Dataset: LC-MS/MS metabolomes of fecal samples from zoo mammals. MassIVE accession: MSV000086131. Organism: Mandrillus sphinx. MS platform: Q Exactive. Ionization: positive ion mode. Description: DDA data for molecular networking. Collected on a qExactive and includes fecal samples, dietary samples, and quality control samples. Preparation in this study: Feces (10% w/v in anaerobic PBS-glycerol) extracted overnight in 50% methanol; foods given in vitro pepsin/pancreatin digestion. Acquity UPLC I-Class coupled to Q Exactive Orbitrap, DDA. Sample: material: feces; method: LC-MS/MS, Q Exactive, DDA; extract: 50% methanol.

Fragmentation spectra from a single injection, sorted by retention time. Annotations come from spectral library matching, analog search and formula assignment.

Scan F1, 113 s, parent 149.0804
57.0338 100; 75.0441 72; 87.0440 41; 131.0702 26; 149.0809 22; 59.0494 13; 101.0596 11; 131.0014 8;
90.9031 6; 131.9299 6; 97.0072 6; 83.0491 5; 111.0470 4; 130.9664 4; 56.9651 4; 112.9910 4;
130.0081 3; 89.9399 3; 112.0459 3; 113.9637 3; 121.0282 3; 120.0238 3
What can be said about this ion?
The ion is C6H13O4+.
Peak assignments: 149.0809 precursor; 131.0702 C6H11O3+; 101.0596 C5H9O2+; 87.0440 C4H7O2+; 83.0491 C5H7O+; 75.0441 C3H7O2+; 59.0494 C3H7O+; 57.0338 C3H5O+

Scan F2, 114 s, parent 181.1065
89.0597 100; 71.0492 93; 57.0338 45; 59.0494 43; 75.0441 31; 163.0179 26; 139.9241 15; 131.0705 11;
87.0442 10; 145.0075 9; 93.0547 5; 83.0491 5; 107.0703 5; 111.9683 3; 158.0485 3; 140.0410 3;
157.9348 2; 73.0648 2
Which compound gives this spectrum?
The ion is C7H17O5+.
Peak assignments: 131.0705 C6H11O3+; 107.0703 C4H11O3+; 93.0547 C3H9O3+; 89.0597 C4H9O2+; 87.0442 C4H7O2+; 83.0491 C5H7O+; 75.0441 C3H7O2+; 71.0492 C4H7O+; 59.0494 C3H7O+; 57.0338 C3H5O+

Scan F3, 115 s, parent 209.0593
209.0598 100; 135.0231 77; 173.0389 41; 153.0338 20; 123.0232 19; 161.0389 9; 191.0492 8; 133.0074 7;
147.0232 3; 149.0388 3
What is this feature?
Formula only (level 4): ion C14H9O2+; adduct uncertain.

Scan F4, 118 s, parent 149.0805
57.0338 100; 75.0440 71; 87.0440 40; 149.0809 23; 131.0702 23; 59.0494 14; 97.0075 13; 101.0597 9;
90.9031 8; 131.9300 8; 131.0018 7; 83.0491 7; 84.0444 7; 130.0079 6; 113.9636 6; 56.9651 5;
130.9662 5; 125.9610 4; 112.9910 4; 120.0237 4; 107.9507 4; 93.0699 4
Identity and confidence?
The ion is C6H13O4+.
Peak assignments: 149.0809 precursor; 131.0702 C6H11O3+; 101.0597 C5H9O2+; 87.0440 C4H7O2+; 83.0491 C5H7O+; 75.0440 C3H7O2+; 59.0494 C3H7O+; 57.0338 C3H5O+

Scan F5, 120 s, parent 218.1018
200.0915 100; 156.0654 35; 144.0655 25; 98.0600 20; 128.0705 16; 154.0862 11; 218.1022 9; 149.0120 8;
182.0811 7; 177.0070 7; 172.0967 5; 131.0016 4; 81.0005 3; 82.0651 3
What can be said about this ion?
C9H16NO5+; most likely C9H15NO5 as [M+H]+. No structure assigned.
Peak assignments: 218.1022 precursor; 200.0915 C9H14NO4+; 182.0811 C9H12NO3+; 172.0967 C8H14NO3+; 156.0654 C7H10NO3+; 154.0862 C8H12NO2+; 144.0655 C6H10NO3+; 128.0705 C6H10NO2+; 98.0600 C5H8NO+

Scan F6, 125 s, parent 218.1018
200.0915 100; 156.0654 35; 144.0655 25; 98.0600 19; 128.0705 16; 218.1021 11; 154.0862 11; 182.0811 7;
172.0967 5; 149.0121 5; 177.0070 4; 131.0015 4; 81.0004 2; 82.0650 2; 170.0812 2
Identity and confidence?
The ion is C9H16NO5+.
Peak assignments: 218.1021 precursor; 200.0915 C9H14NO4+; 182.0811 C9H12NO3+; 172.0967 C8H14NO3+; 156.0654 C7H10NO3+; 154.0862 C8H12NO2+; 144.0655 C6H10NO3+; 128.0705 C6H10NO2+; 98.0600 C5H8NO+

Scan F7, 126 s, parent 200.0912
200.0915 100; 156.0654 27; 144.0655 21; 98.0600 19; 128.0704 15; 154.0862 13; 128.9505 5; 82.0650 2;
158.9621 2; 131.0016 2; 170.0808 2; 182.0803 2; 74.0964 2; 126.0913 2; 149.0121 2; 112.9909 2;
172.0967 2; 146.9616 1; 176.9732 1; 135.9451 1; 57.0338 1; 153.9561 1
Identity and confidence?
The ion is C9H14NO4+.
Peak assignments: 200.0915 precursor; 182.0803 C9H12NO3+; 172.0967 C8H14NO3+; 170.0808 C8H12NO3+; 156.0654 C7H10NO3+; 154.0862 C8H12NO2+; 144.0655 C6H10NO3+; 128.0704 C6H10NO2+; 126.0913 C7H12NO+; 98.0600 C5H8NO+; 82.0650 C5H8N+; 57.0338 C3H5O+

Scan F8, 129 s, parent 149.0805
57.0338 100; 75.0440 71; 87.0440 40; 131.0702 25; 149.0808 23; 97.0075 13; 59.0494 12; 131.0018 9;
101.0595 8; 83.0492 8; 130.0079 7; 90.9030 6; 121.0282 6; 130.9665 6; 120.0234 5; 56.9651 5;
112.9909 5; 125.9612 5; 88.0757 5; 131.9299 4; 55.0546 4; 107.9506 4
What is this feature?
The ion is C6H13O4+.
Peak assignments: 149.0808 precursor; 131.0702 C6H11O3+; 101.0595 C5H9O2+; 87.0440 C4H7O2+; 83.0492 C5H7O+; 75.0440 C3H7O2+; 59.0494 C3H7O+; 57.0338 C3H5O+; 55.0546 C4H7+

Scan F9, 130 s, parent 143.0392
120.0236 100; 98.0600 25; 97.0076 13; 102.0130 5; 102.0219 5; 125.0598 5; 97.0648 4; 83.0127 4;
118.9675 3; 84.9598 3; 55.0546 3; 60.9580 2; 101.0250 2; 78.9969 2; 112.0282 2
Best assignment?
No confident match or formula.

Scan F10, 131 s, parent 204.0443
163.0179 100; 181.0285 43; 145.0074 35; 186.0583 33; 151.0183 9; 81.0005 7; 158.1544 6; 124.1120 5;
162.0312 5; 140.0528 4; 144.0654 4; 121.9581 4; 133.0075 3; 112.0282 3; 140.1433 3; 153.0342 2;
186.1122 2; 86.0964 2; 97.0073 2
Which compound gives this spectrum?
Not annotated.

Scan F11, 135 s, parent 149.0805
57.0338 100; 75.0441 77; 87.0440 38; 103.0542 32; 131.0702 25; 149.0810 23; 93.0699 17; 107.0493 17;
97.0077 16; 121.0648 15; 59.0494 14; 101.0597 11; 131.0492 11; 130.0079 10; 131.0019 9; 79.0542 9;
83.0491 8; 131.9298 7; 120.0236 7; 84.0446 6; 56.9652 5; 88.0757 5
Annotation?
The ion is C6H13O4+.
Peak assignments: 149.0810 precursor; 131.0702 C6H11O3+; 101.0597 C5H9O2+; 87.0440 C4H7O2+; 83.0491 C5H7O+; 75.0441 C3H7O2+; 59.0494 C3H7O+; 57.0338 C3H5O+

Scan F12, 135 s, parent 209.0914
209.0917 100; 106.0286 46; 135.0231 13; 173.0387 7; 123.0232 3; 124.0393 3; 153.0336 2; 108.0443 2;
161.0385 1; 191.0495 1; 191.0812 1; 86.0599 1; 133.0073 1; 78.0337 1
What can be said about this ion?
Level 3: C10H12N2O3 | [M+H]+ | O=C(O)CCCNC(=O)c1cccnc1 or isomer.
Peak assignments: 209.0917 precursor; 191.0812 C10H11N2O2+; 124.0393 C6H6NO2+; 108.0443 C6H6NO+; 106.0286 C6H4NO+; 86.0599 C4H8NO+; 78.0337 C5H4N+

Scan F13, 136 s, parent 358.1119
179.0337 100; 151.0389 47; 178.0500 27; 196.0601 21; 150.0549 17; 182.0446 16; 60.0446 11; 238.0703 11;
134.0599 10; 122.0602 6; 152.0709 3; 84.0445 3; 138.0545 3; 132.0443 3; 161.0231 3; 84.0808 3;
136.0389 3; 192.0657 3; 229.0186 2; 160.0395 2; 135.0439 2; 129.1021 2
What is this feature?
The ion is C15H20NO9+.
Peak assignments: 238.0703 C11H12NO5+; 196.0601 C9H10NO4+; 182.0446 C8H8NO4+; 179.0337 C9H7O4+; 178.0500 C9H8NO3+; 151.0389 C8H7O3+; 150.0549 C8H8NO2+; 134.0599 C8H8NO+; 122.0602 C7H8NO+; 60.0446 C2H6NO+

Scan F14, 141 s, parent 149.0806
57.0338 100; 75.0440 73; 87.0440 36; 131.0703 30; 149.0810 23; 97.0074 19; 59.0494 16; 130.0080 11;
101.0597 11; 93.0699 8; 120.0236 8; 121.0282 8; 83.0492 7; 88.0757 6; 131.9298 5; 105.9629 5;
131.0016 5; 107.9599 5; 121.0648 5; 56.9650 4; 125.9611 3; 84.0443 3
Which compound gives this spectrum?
The ion is C6H13O4+.
Peak assignments: 149.0810 precursor; 131.0703 C6H11O3+; 101.0597 C5H9O2+; 87.0440 C4H7O2+; 83.0492 C5H7O+; 75.0440 C3H7O2+; 59.0494 C3H7O+; 57.0338 C3H5O+

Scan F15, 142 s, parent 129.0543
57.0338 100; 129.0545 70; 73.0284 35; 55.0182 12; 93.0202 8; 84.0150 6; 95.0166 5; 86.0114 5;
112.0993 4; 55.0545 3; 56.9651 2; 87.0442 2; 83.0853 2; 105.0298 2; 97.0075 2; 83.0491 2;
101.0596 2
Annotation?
The ion is C6H9O3+.
Peak assignments: 129.0545 precursor; 73.0284 C3H5O2+; 57.0338 C3H5O+; 55.0182 C3H3O+

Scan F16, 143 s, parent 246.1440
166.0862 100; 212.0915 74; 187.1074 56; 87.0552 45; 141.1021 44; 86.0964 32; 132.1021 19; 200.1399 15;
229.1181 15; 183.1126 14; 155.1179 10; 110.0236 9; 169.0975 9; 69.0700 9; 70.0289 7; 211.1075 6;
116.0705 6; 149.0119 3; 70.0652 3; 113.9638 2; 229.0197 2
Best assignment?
C10H20N3O4+; most likely C10H19N3O4 as [M+H]+. No structure assigned. Likely class: Carboxylic acids and derivatives.
Peak assignments: 229.1181 C10H17N2O4+; 211.1075 C10H15N2O3+; 200.1399 C9H18N3O2+; 187.1074 C8H15N2O3+; 183.1126 C9H15N2O2+; 169.0975 C8H13N2O2+; 166.0862 C9H12NO2+; 155.1179 C8H15N2O+; 141.1021 C7H13N2O+; 132.1021 C6H14NO2+; 116.0705 C5H10NO2+; 110.0236 C5H4NO2+; 87.0552 C3H7N2O+; 86.0964 C5H12N+; 70.0289 C3H4NO+; 69.0700 C5H9+
Structure candidates for C10H19N3O4 [M+H]+, most likely first: Asparaginyl-Isoleucine, CCC(C)C(NC(=O)C(N)CC(N)=O)C(=O)O: 0.18; Asn-Leu, CC(C)CC(NC(=O)C(N)CC(N)=O)C(=O)O: 0.04; other: 0.78

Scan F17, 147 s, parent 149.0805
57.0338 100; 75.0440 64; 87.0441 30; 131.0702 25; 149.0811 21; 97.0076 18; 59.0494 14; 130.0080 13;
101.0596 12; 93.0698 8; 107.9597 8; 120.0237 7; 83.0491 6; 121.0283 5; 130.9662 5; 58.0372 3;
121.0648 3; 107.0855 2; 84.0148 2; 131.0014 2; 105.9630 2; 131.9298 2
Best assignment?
The ion is C6H13O4+.
Peak assignments: 149.0811 precursor; 131.0702 C6H11O3+; 101.0596 C5H9O2+; 87.0441 C4H7O2+; 83.0491 C5H7O+; 75.0440 C3H7O2+; 59.0494 C3H7O+; 57.0338 C3H5O+

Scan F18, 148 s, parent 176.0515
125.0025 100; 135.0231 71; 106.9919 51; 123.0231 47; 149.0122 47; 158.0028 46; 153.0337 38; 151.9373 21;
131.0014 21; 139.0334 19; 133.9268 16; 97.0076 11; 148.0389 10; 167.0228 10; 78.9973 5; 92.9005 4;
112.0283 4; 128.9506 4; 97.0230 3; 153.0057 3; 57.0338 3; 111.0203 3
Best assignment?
Unknown.

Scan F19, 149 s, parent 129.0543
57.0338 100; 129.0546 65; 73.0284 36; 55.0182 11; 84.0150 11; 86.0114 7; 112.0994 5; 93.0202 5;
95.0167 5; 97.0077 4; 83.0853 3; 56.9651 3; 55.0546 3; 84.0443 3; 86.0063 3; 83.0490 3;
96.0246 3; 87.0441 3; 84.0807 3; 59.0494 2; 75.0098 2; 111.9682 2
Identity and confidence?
The ion is C6H9O3+.
Peak assignments: 129.0546 precursor; 73.0284 C3H5O2+; 57.0338 C3H5O+; 55.0182 C3H3O+

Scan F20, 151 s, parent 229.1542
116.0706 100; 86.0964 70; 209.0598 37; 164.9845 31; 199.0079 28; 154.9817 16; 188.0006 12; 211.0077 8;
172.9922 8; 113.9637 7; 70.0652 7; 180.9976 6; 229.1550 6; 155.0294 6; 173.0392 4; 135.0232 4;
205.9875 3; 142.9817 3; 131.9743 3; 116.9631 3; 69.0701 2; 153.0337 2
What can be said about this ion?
C11H21N2O3+; most likely C11H20N2O3 as [M+H]+. No structure assigned. Likely class: Carboxylic acids and derivatives.
Peak assignments: 229.1550 precursor; 116.0706 C5H10NO2+; 86.0964 C5H12N+; 70.0652 C4H8N+
Structure candidates for C11H20N2O3 [M+H]+, most likely first: Leucylproline, CC(C)CC(N)C(=O)N1CCCC1C(=O)O: 0.18; H-Ile-Pro-OH, CCC(C)C(N)C(=O)N1CCCC1C(=O)O: 0.12; other: 0.70

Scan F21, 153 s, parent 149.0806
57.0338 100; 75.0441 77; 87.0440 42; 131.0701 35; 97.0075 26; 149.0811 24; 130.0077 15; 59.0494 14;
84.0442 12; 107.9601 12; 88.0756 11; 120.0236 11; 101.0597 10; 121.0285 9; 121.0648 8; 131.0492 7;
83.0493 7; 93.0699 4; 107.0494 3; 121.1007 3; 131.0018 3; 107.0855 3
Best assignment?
The ion is C6H13O4+.
Peak assignments: 149.0811 precursor; 131.0701 C6H11O3+; 101.0597 C5H9O2+; 87.0440 C4H7O2+; 83.0493 C5H7O+; 75.0441 C3H7O2+; 59.0494 C3H7O+; 57.0338 C3H5O+

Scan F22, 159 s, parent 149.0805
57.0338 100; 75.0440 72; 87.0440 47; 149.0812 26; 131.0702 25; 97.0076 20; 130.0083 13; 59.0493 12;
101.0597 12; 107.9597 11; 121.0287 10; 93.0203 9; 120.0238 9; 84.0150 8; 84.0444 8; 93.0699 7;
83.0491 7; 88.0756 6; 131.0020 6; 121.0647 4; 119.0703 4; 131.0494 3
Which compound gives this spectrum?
The ion is C6H13O4+.
Peak assignments: 149.0812 precursor; 131.0702 C6H11O3+; 101.0597 C5H9O2+; 87.0440 C4H7O2+; 83.0491 C5H7O+; 75.0440 C3H7O2+; 59.0493 C3H7O+; 57.0338 C3H5O+

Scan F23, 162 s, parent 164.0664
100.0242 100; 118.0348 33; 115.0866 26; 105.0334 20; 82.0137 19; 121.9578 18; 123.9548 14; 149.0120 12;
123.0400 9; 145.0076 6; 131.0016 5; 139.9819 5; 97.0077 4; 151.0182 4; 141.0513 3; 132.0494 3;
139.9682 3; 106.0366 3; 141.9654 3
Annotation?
Not annotated.

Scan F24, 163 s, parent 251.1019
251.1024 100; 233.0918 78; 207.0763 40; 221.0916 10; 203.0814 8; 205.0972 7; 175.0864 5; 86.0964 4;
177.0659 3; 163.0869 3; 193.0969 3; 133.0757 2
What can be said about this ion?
The ion is C12H15N2O4+.
Peak assignments: 251.1024 precursor; 233.0918 C12H13N2O3+; 221.0916 C11H13N2O3+; 207.0763 C10H11N2O3+; 205.0972 C11H13N2O2+; 203.0814 C11H11N2O2+; 175.0864 C10H11N2O+

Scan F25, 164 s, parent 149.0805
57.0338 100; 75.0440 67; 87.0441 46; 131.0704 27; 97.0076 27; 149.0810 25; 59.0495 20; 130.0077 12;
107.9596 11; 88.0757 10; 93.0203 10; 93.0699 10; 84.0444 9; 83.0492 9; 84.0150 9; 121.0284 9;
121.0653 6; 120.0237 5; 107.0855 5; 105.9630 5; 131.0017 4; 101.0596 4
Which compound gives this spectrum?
The ion is C6H13O4+.
Peak assignments: 149.0810 precursor; 131.0704 C6H11O3+; 101.0596 C5H9O2+; 87.0441 C4H7O2+; 83.0492 C5H7O+; 75.0440 C3H7O2+; 59.0495 C3H7O+; 57.0338 C3H5O+
